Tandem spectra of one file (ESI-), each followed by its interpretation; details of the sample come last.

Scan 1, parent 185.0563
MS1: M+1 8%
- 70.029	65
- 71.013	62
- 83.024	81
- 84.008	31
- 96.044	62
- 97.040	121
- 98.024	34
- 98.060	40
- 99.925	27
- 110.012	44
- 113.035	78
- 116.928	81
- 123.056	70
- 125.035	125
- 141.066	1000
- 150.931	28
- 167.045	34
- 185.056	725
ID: The ion is C7H9N2O4-. Likely class: Carboxylic acids and derivatives. RT = 149 s CE 57.
Peak assignments: m/z 70.029 C3H4NO- | m/z 71.013 C3H3O2- | m/z 83.024 C3H3N2O- | m/z 96.044 C5H6NO- (C2H3NO3 lost) | m/z 97.040 C4H5N2O- (C3H4O3 lost) | m/z 113.035 C4H5N2O2- (C3H4O2 lost) | m/z 123.056 C6H7N2O- (CH2O3 lost) | m/z 125.035 C5H5N2O2- (C2H4O2 lost) | m/z 141.066 C6H9N2O2- (CO2 lost) | m/z 185.056 C7H9N2O4- precursor

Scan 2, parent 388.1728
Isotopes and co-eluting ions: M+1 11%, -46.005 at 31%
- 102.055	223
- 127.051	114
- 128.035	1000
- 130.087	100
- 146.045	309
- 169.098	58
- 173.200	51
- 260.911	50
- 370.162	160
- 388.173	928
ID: The ion is C16H26N3O8-. RT = 164 s CE 57.
Peak assignments: m/z 102.055 C4H8NO2- | m/z 127.051 C5H7N2O2- | m/z 128.035 C5H6NO3- | m/z 130.087 C6H12NO2- | m/z 146.045 C5H8NO4- | m/z 169.098 C8H13N2O2- | m/z 370.162 C16H24N3O7- (H2O lost) | m/z 388.173 C16H26N3O8- precursor

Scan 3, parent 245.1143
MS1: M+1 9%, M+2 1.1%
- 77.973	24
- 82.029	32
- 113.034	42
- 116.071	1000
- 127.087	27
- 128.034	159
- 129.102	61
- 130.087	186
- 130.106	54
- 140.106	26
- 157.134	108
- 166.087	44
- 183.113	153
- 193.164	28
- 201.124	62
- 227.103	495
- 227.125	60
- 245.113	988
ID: Formula C10H18N2O5, ion [M-H]-. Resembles Val-Glu (CC(C)C(N)C(=O)NC(CCC(=O)O)C(=O)O) but not peak for peak; possibly an isomer. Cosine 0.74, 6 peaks. RT = 161 s CE 57.
Peak assignments: m/z 116.071 C5H10NO2- | m/z 128.034 C5H6NO3- | m/z 157.134 C8H17N2O- (C2O4 lost) | m/z 183.113 C9H15N2O2- (CH2O3 lost) | m/z 201.124 C9H17N2O3- (CO2 lost) | m/z 227.103 C10H15N2O4- (H2O lost) | m/z 245.113 C10H17N2O5- precursor

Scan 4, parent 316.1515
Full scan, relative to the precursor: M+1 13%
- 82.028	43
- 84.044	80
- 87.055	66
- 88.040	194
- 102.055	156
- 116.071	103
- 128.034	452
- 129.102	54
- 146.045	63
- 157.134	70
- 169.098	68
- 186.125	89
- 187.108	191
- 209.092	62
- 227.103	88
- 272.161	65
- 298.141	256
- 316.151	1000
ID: The ion is C13H22N3O6-. Likely class: Polypeptides. RT = 163 s CE 57.
Peak assignments: m/z 82.028 C4H4NO- | m/z 84.044 C4H6NO- | m/z 87.055 C3H7N2O- | m/z 88.040 C3H6NO2- | m/z 102.055 C4H8NO2- | m/z 116.071 C5H10NO2- | m/z 128.034 C5H6NO3- | m/z 129.102 C6H13N2O- | m/z 146.045 C5H8NO4- | m/z 157.134 C8H17N2O- | m/z 169.098 C8H13N2O2- | m/z 186.125 C8H16N3O2- | m/z 187.108 C8H15N2O3- | m/z 209.092 C10H13N2O3- | m/z 227.103 C10H15N2O4- (C3H7NO2 lost) | m/z 272.161 C12H22N3O4- (CO2 lost) | m/z 298.141 C13H20N3O5- (H2O lost) | m/z 316.151 C13H22N3O6- precursor

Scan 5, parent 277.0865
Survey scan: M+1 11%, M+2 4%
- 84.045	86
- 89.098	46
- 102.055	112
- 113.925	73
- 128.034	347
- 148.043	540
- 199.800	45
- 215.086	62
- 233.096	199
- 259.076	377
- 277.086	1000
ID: The ion is C10H17N2O5S-. Likely class: Carboxylic acids and derivatives. RT = 161 s CE 57.
Peak assignments: m/z 84.045 C4H6NO- | m/z 89.098 C5H13O- | m/z 102.055 C4H8NO2- | m/z 128.034 C5H6NO3- | m/z 148.043 C5H10NO2S- | m/z 215.086 C9H15N2O2S- (CH2O3 lost) | m/z 233.096 C9H17N2O3S- (CO2 lost) | m/z 259.076 C10H15N2O4S- (H2O lost) | m/z 277.086 C10H17N2O5S- precursor

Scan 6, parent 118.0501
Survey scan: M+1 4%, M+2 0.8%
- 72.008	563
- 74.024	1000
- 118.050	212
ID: threonine, CC(O)C(N)C(=O)O; C4H9NO3, [M-H]-. No standard was run. Likely class: Carboxylic acids and derivatives. RT = 162 s CE 57.
Peak assignments: m/z 72.008 C2H2NO2- (C2H6O lost) | m/z 74.024 C2H4NO2- glycinate | m/z 118.050 C4H8NO3- precursor
Chance of each structure for C4H9NO3 [M-H]-: threonine, CC(O)C(N)C(=O)O: 93% | something else: 7%

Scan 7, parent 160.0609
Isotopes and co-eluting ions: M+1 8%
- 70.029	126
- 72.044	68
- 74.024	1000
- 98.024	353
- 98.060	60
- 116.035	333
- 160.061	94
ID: [M-H]- of C6H11NO4; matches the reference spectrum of CC(=O)NC(C(=O)O)C(C)O. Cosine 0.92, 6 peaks. RT = 146 s CE 57.
Peak assignments: m/z 70.029 C3H4NO- (C3H6O3 lost) | m/z 72.044 C3H6NO- (C3H4O3 lost) | m/z 74.024 C2H4NO2- glycinate | m/z 98.024 C4H4NO2- (C2H6O2 lost) | m/z 116.035 C4H6NO3- (C2H4O lost) | m/z 160.061 C6H10NO4- precursor

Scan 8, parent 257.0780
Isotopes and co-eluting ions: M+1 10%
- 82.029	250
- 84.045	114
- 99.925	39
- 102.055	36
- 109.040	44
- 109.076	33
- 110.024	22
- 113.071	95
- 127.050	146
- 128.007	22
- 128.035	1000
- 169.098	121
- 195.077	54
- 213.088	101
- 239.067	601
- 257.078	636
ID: The ion is C10H13N2O6-. RT = 155 s CE 57.
Peak assignments: m/z 82.029 C4H4NO- | m/z 84.045 C4H6NO- | m/z 109.040 C5H5N2O- | m/z 113.071 C5H9N2O- | m/z 127.050 C5H7N2O2- | m/z 128.035 C5H6NO3- | m/z 169.098 C8H13N2O2- (C2O4 lost) | m/z 195.077 C9H11N2O3- (CH2O3 lost) | m/z 213.088 C9H13N2O4- (CO2 lost) | m/z 239.067 C10H11N2O5- (H2O lost) | m/z 257.078 C10H13N2O6- precursor

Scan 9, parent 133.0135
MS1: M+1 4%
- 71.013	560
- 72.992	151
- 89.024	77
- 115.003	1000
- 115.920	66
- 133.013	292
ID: [M-H]- of Malic acid (C4H6O5); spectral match. O=C(O)CC(O)C(=O)O. (Hydroxy acids and derivatives). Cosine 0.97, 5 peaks. RT = 156 s CE 57.
Peak assignments: m/z 71.013 C3H3O2- (CH2O3 lost) | m/z 72.992 C2HO3- (C2H4O2 lost) | m/z 89.024 C3H5O3- (CO2 lost) | m/z 115.003 C4H3O4- (H2O lost) | m/z 133.013 C4H5O5- precursor

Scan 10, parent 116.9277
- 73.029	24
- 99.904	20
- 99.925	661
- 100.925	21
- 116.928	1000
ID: Unknown. RT = 156 s CE 57.

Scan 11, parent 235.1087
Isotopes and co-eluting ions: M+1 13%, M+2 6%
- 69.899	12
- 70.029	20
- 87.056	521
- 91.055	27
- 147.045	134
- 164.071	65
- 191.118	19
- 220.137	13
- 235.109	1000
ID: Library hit: Ala-phe; C12H16N2O3; [M-H]-; CC(N)C(=O)NC(Cc1ccccc1)C(=O)O. Stereochemistry is not determined. (Carboxylic acids and derivatives). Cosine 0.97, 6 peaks. RT = 147 s CE 57.
Peak assignments: m/z 70.029 C3H4NO- | m/z 87.056 C3H7N2O- | m/z 91.055 C7H7- from *Cc1ccccc1 | m/z 147.045 C9H7O2- from *C(Cc1ccccc1)C(=O)O | m/z 164.071 C9H10NO2- from *NC(Cc1ccccc1)C(=O)O | m/z 191.118 C11H15N2O- (CO2 lost) | m/z 235.109 C12H15N2O3- precursor

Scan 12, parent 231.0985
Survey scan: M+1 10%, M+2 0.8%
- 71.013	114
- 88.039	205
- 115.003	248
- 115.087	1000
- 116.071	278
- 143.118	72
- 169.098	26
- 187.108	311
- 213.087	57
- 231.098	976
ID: The ion is C9H15N2O5-. Likely class: Carboxylic acids and derivatives. RT = 163 s CE 57.
Peak assignments: m/z 71.013 C3H3O2- | m/z 88.039 C3H6NO2- | m/z 115.003 C4H3O4- | m/z 115.087 C5H11N2O- | m/z 116.071 C5H10NO2- | m/z 143.118 C7H15N2O- (C2O4 lost) | m/z 187.108 C8H15N2O3- (CO2 lost) | m/z 213.087 C9H13N2O4- (H2O lost) | m/z 231.098 C9H15N2O5- precursor

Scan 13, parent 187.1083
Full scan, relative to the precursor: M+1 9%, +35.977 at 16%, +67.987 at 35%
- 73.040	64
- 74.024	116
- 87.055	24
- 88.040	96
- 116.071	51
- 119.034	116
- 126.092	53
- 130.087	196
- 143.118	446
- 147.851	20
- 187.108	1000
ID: C8H15N2O3-; most likely C8H16N2O3 as [M-H]-. No structure assigned. RT = 152 s CE 57.
Peak assignments: m/z 73.040 C2H5N2O- | m/z 74.024 C2H4NO2- | m/z 87.055 C3H7N2O- | m/z 88.040 C3H6NO2- (C5H9NO lost) | m/z 116.071 C5H10NO2- (C3H5NO lost) | m/z 126.092 C7H12NO- (CH3NO2 lost) | m/z 130.087 C6H12NO2- (C2H3NO lost) | m/z 143.118 C7H15N2O- (CO2 lost) | m/z 187.108 C8H15N2O3- precursor
Chance of each structure for C8H16N2O3 [M-H]-: Gly-Leu, CC(C)CC(NC(=O)CN)C(=O)O: 45% | Ala-Val, CC(N)C(=O)NC(C(=O)O)C(C)C: 9% | Gly-Ile, CCC(C)C(NC(=O)CN)C(=O)O: 6% | something else: 40%

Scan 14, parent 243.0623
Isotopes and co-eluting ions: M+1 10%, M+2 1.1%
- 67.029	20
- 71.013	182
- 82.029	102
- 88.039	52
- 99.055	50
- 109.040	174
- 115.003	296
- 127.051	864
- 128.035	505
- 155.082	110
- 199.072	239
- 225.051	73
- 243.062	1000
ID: The ion is C9H11N2O6-. Likely class: Peptidomimetics. RT = 157 s CE 57.
Peak assignments: m/z 71.013 C3H3O2- | m/z 82.029 C4H4NO- | m/z 88.039 C3H6NO2- | m/z 99.055 C4H7N2O- | m/z 109.040 C5H5N2O- | m/z 115.003 C4H3O4- | m/z 127.051 C5H7N2O2- | m/z 128.035 C5H6NO3- | m/z 155.082 C7H11N2O2- (C2O4 lost) | m/z 199.072 C8H11N2O4- (CO2 lost) | m/z 225.051 C9H9N2O5- (H2O lost) | m/z 243.062 C9H11N2O6- precursor

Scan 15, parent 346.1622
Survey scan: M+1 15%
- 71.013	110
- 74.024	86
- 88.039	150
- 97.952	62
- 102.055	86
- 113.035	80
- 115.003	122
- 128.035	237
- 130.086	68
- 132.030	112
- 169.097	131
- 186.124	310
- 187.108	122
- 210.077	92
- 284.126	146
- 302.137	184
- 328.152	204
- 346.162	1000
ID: C14H24N3O7-; most likely C14H25N3O7 as [M-H]-. No structure assigned. RT = 162 s CE 57.
Peak assignments: m/z 71.013 C3H3O2- | m/z 74.024 C2H4NO2- | m/z 88.039 C3H6NO2- | m/z 102.055 C4H8NO2- | m/z 113.035 C4H5N2O2- | m/z 115.003 C4H3O4- | m/z 128.035 C5H6NO3- | m/z 130.086 C6H12NO2- | m/z 132.030 C4H6NO4- | m/z 169.097 C8H13N2O2- | m/z 186.124 C8H16N3O2- | m/z 187.108 C8H15N2O3- | m/z 210.077 C10H12NO4- | m/z 328.152 C14H22N3O6- (H2O lost) | m/z 346.162 C14H24N3O7- precursor

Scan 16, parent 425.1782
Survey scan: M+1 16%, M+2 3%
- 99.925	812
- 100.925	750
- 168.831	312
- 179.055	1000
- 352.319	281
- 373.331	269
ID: Not annotated. RT = 161 s CE 57.

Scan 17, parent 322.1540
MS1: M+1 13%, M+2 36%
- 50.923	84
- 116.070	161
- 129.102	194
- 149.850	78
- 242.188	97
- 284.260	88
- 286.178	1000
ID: C13H25ClN3O4-; most likely C13H25N3O4 as [M+Cl]-. No structure assigned. RT = 145 s CE 57.
Peak assignments: m/z 116.070 C5H10NO2- | m/z 129.102 C6H13N2O- | m/z 242.188 C12H24N3O2- (CHClO2 lost) | m/z 286.178 C13H24N3O4- (HCl lost)
Chance of each structure for C13H25N3O4 [M+Cl]-: Ile-Gly-Val, CCC(C)C(N)C(=O)NCC(=O)NC(C(=O)O)C(C)C: 11% | Leu-Gly-Val, CC(C)CC(N)C(=O)NCC(=O)NC(C(=O)O)C(C)C: 10% | something else: 79%

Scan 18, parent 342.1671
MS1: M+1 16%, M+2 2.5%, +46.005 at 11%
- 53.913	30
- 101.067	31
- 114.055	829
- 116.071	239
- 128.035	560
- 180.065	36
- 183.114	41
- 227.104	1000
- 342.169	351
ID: The ion is C15H24N3O6-. RT = 162 s CE 57.
Peak assignments: m/z 114.055 C5H8NO2- | m/z 116.071 C5H10NO2- | m/z 128.035 C5H6NO3- | m/z 183.114 C9H15N2O2- | m/z 227.104 C10H15N2O4- | m/z 342.169 C15H24N3O6- precursor

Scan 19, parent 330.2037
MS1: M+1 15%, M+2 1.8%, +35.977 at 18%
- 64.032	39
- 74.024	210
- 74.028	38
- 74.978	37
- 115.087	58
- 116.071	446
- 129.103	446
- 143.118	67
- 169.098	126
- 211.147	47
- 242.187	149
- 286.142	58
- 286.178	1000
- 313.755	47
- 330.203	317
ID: C15H28N3O5-; most likely C15H29N3O5 as [M-H]-. No structure assigned. RT = 148 s CE 57.
Peak assignments: m/z 74.024 C2H4NO2- | m/z 115.087 C5H11N2O- | m/z 116.071 C5H10NO2- | m/z 129.103 C6H13N2O- | m/z 143.118 C7H15N2O- | m/z 169.098 C8H13N2O2- | m/z 286.178 C13H24N3O4- (C2H4O lost) | m/z 330.203 C15H28N3O5- precursor
Chance of each structure for C15H29N3O5 [M-H]-: Leu-Thr-Val, CC(C)CC(N)C(=O)NC(C(=O)NC(C(=O)O)C(C)C)C(C)O: 15% | Ile-Thr-Val, CCC(C)C(N)C(=O)NC(C(=O)NC(C(=O)O)C(C)C)C(C)O: 11% | something else: 74%

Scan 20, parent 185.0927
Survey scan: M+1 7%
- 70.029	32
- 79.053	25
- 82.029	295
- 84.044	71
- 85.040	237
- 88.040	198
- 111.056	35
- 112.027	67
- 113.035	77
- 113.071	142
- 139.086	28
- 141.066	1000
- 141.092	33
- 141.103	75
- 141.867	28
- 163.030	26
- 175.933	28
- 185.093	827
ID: C8H13N2O3-; most likely C8H14N2O3 as [M-H]-. No structure assigned. RT = 158 s CE 57.
Peak assignments: m/z 82.029 C4H4NO- | m/z 84.044 C4H6NO- | m/z 85.040 C3H5N2O- | m/z 88.040 C3H6NO2- (C5H7NO lost) | m/z 113.035 C4H5N2O2- (C4H8O lost) | m/z 113.071 C5H9N2O- (C3H4O2 lost) | m/z 141.066 C6H9N2O2- (C2H4O lost) | m/z 141.103 C7H13N2O- (CO2 lost) | m/z 185.093 C8H13N2O3- precursor
Chance of each structure for C8H14N2O3 [M-H]-: H-pro-ala-oh, CC(NC(=O)C1CCCN1)C(=O)O: 40% | something else: 60%

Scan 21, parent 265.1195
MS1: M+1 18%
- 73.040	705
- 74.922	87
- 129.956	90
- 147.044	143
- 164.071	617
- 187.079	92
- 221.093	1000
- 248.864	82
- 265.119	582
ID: [M-H]- of C13H18N2O4: H-Thr-Phe-OH, CC(O)C(N)C(=O)NC(Cc1ccccc1)C(=O)O, or an isomer much like it. RT = 148 s CE 57.
Peak assignments: m/z 73.040 C2H5N2O- | m/z 147.044 C9H7O2- | m/z 164.071 C9H10NO2- | m/z 221.093 C11H13N2O3- (C2H4O lost) | m/z 265.119 C13H17N2O4- precursor
Chance of each structure for C13H18N2O4 [M-H]-: H-Thr-Phe-OH, CC(O)C(N)C(=O)NC(Cc1ccccc1)C(=O)O: 94% | something else: 6%

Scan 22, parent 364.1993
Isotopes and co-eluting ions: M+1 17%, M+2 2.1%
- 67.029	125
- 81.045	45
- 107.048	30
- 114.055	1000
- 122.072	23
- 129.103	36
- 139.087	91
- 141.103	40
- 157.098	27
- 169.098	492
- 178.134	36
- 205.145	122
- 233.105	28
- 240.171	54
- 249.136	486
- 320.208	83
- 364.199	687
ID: The ion is C17H26N5O4-. RT = 164 s CE 57.
Peak assignments: m/z 67.029 C3H3N2- | m/z 81.045 C4H5N2- | m/z 114.055 C5H8NO2- | m/z 139.087 C7H11N2O- | m/z 141.103 C7H13N2O- | m/z 169.098 C8H13N2O2- | m/z 205.145 C11H17N4- | m/z 240.171 C12H22N3O2- | m/z 320.208 C16H26N5O2- (CO2 lost) | m/z 364.199 C17H26N5O4- precursor

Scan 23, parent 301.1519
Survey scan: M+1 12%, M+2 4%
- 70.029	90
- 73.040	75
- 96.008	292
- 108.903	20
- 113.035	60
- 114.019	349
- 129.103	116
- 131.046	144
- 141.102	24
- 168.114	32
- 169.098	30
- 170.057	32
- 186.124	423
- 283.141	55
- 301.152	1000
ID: The ion is C12H21N4O5-. RT = 161 s CE 57.
Peak assignments: m/z 70.029 C3H4NO- | m/z 73.040 C2H5N2O- | m/z 96.008 C4H2NO2- | m/z 113.035 C4H5N2O2- | m/z 114.019 C4H4NO3- | m/z 129.103 C6H13N2O- | m/z 131.046 C4H7N2O3- | m/z 141.102 C7H13N2O- | m/z 168.114 C8H14N3O- | m/z 169.098 C8H13N2O2- | m/z 186.124 C8H16N3O2- | m/z 283.141 C12H19N4O4- (H2O lost) | m/z 301.152 C12H21N4O5- precursor

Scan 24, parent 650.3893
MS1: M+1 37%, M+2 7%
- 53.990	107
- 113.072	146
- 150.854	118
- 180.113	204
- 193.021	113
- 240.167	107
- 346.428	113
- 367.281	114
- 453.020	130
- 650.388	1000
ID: No annotation. RT = 148 s CE 57.

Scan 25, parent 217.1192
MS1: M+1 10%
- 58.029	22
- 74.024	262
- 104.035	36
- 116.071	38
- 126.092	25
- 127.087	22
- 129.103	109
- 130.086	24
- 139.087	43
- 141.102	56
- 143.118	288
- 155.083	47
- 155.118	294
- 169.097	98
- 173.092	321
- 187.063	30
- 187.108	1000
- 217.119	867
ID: C9H17N2O4-; most likely C9H18N2O4 as [M-H]-. No structure assigned. Likely class: Carboxylic acids and derivatives. RT = 158 s CE 57.
Peak assignments: m/z 74.024 C2H4NO2- | m/z 129.103 C6H13N2O- (C3H4O3 lost) | m/z 139.087 C7H11N2O- (C2H6O3 lost) | m/z 141.102 C7H13N2O- (C2H4O3 lost) | m/z 143.118 C7H15N2O- (C2H2O3 lost) | m/z 155.083 C7H11N2O2- (C2H6O2 lost) | m/z 155.118 C8H15N2O- (CH2O3 lost) | m/z 169.097 C8H13N2O2- (CH4O2 lost) | m/z 173.092 C7H13N2O3- (C2H4O lost) | m/z 187.108 C8H15N2O3- (CH2O lost) | m/z 217.119 C9H17N2O4- precursor
Chance of each structure for C9H18N2O4 [M-H]-: Leu-Ser, CC(C)CC(N)C(=O)NC(CO)C(=O)O: 16% | isoleucylserine, CCC(C)C(N)C(=O)NC(CO)C(=O)O: 11% | something else: 73%

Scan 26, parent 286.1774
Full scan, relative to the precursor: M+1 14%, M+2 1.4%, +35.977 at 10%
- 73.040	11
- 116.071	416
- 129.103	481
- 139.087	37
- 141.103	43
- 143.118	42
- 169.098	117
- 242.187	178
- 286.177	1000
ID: The ion is C13H24N3O4-. Likely class: Polypeptides. May be an in-source fragment. RT = 145 s CE 57.
Peak assignments: m/z 116.071 C5H10NO2- | m/z 129.103 C6H13N2O- | m/z 139.087 C7H11N2O- | m/z 141.103 C7H13N2O- | m/z 143.118 C7H15N2O- | m/z 169.098 C8H13N2O2- | m/z 242.187 C12H24N3O2- (CO2 lost) | m/z 286.177 C13H24N3O4- precursor

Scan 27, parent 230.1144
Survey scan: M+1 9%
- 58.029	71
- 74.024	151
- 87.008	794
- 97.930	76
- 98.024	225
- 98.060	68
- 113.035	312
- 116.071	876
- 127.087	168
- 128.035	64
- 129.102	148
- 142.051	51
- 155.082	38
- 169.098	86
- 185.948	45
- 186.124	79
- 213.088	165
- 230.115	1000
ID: The ion is C9H16N3O4-. Likely class: Carboxylic acids and derivatives. RT = 160 s CE 57.
Peak assignments: m/z 58.029 C2H4NO- | m/z 74.024 C2H4NO2- | m/z 87.008 C3H3O3- | m/z 98.024 C4H4NO2- | m/z 98.060 C5H8NO- | m/z 113.035 C4H5N2O2- | m/z 116.071 C5H10NO2- | m/z 127.087 C6H11N2O- | m/z 128.035 C5H6NO3- | m/z 129.102 C6H13N2O- | m/z 142.051 C6H8NO3- (C3H8N2O lost) | m/z 155.082 C7H11N2O2- (C2H5NO2 lost) | m/z 169.098 C8H13N2O2- (CH3NO2 lost) | m/z 186.124 C8H16N3O2- (CO2 lost) | m/z 213.088 C9H13N2O4- (NH3 lost) | m/z 230.115 C9H16N3O4- precursor

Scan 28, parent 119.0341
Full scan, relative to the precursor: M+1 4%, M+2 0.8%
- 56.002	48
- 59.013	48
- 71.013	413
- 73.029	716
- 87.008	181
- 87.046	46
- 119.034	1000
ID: The ion is C4H7O4-. RT = 148 s CE 57.
Peak assignments: m/z 59.013 C2H3O2- (C2H4O2 lost) | m/z 71.013 C3H3O2- (CH4O2 lost) | m/z 73.029 C3H5O2- (CH2O2 lost) | m/z 87.008 C3H3O3- (CH4O lost) | m/z 119.034 C4H7O4- precursor

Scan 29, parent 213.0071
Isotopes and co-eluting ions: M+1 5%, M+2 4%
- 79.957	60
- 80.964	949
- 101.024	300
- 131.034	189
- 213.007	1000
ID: C5H9O7S-; most likely C5H10O7S as [M-H]-. No structure assigned. RT = 160 s CE 57.
Peak assignments: m/z 80.964 HO3S- | m/z 101.024 C4H5O3- | m/z 131.034 C5H7O4- (H2O3S lost) | m/z 213.007 C5H9O7S- precursor
Chance of each structure for C5H10O7S [M-H]-: O=C(O)CCC(O)C(O)S(=O)(=O)O (in silico): 8% | 3,4,5-trihydroxyoxane-2-sulfonic acid, O=S(=O)(O)C1OCC(O)C(O)C1O: 4% | something else: 88%

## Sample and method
Instrument: Thermo Q Exactive HF hybrid Orbitrap
Study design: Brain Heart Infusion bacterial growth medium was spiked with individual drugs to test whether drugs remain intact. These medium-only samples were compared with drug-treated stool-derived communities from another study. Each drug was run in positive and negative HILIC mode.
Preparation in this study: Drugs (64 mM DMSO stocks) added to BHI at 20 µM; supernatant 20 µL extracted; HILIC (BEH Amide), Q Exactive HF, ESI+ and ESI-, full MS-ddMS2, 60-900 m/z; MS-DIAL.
This injection: medium: Brain Heart Infusion; material: bacterial growth medium; dose: 20 µM; run type: medium control
Dataset: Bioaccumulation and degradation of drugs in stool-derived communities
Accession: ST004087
